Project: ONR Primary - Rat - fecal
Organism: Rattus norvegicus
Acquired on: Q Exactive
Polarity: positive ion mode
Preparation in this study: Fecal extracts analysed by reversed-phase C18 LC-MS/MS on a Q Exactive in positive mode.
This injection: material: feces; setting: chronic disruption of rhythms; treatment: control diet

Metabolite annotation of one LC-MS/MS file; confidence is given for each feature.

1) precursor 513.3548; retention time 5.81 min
strong (>30%): 513.355 [precursor]
medium (5-30%): 361.235 [C20H34NaO4+] 345.241 [C20H34NaO3+] 495.344 [C30H48NaO4+ (H2O lost)]
weak (<5%): 191.104 [C10H16NaO2+] 207.099 [C10H16NaO3+] 398.416 329.242 457.334 106.947 354.923 192.151 51.063
Call: Ion C30H50NaO5+, likely [M+Na]+ of C30H50O5; structure open.

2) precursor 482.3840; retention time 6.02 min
strong (>30%): 411.326 [C28H43O2+ (H9NO3 lost)]
medium (5-30%): 429.337 [C28H45O3+ (2 H2O + NH3 lost)] 412.332 159.117 [C12H15+] 107.086 [C8H11+] 227.179 [C17H23+]
weak (<5%): 109.102 [C8H13+] 213.165 352.944 393.318 69.070
Call: Composition C28H52NO5+; not identified further.

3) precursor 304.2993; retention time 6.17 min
strong (>30%): 304.299 [precursor] 91.054 [C7H7+]
medium (5-30%): 212.237 [C14H30N+ (C7H8 lost)] 58.066 [C3H8N+]
weak (<5%): 213.241 90.977
Call: Composition C21H38N+; not identified further.

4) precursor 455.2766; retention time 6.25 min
strong (>30%): 155.010 [C3H8O5P+] 98.984 [H4O4P+]
medium (5-30%): 173.021 [C3H10O6P+] 229.047 [C6H14O7P+] 69.070 [C5H9+] 109.101 [C8H13+] 97.101 [C7H13+] 83.086 [C6H11+] 95.086 [C7H11+] 81.070 [C6H9+]
weak (<5%): 107.085 [C8H11+] 135.117 [C10H15+] 123.117 111.117
Call: Ion C21H44O8P+, likely [M+H]+ of C21H43O8P; structure open.

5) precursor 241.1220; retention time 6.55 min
strong (>30%): 241.122 [precursor] 117.070 [C9H9+]
medium (5-30%): 91.054 [C7H7+] 111.044 [C6H7O2+] 129.070 [C10H9+] 226.099 [C15H14O2+•] 209.096 [C15H13O+ (CH4O lost)] 143.086 [C11H11+ (C5H6O2 lost)] 105.070 [C8H9+] 194.072 [C14H10O+•] 115.054 [C9H7+]
weak (<5%): 113.060 [C6H9O2+] 141.070 [C11H9+] 181.101 [C14H13+ (C2H4O2 lost)]
Call: Composition C16H17O2+; not identified further.

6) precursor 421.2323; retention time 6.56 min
strong (>30%): 421.233 [precursor] 146.982 [C2H5NaO4P+] 321.143 [C12H27NaO6P+]
medium (5-30%): 221.055 [C6H15NaO5P+] 341.267 [C18H38NaO4+ (HPO3 lost)] 80.948
weak (<5%): 90.977 121.101 [C9H13+] 216.924 203.044 [C6H13NaO4P+] 244.144 95.086 [C7H11+] 203.810 81.070 [C6H9+]
Call: [M+Na]+ of C18H39O7P: Tri(butoxyethyl)phosphate, CCCCOCCOP(=O)(OCCOCCCC)OCCOCCCC, or an isomer much like it. Class: Organic phosphoric acids and derivatives.
Candidates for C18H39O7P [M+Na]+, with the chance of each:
  Tri(butoxyethyl)phosphate, CCCCOCCOP(=O)(OCCOCCCC)OCCOCCCC: 43%
  not listed: 57%

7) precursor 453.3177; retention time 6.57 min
strong (>30%): 453.320 [precursor]
medium (5-30%): 115.037 [C3H8NaO3+]
weak (<5%): 107.085 [C8H11+] 120.838 246.084
Call: Composition C24H46NaO6+; not identified further.
Candidates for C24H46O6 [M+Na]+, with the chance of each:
  Sorbitan stearate, CCCCCCCCCCCCCCCCCC(=O)OCC(O)C1OCC(O)C1O: 30%
  not listed: 70%

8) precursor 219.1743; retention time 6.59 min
strong (>30%): 219.174 [precursor]
medium (5-30%): 57.070 [C4H9+] 82.945 163.112 [C11H15O+ (C4H8 lost)]
weak (<5%): 161.133 [C12H17+ (C3H6O lost)] 90.977 134.062 64.075
Call: Ion C15H23O+, likely [M+H]+ of C15H22O; structure open.
Candidates, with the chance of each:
  3,5-Di-tert-butylbenzaldehyde, CC(C)(C)c1cc(C=O)cc(C(C)(C)C)c1 as [M+H]+: 37%
  3,5-Di-tert-butyl-4-hydroxybenzyl alcohol, CC(C)(C)c1cc(CO)cc(C(C)(C)C)c1O as [M+H-H2O]+: 5%
  not listed: 58%
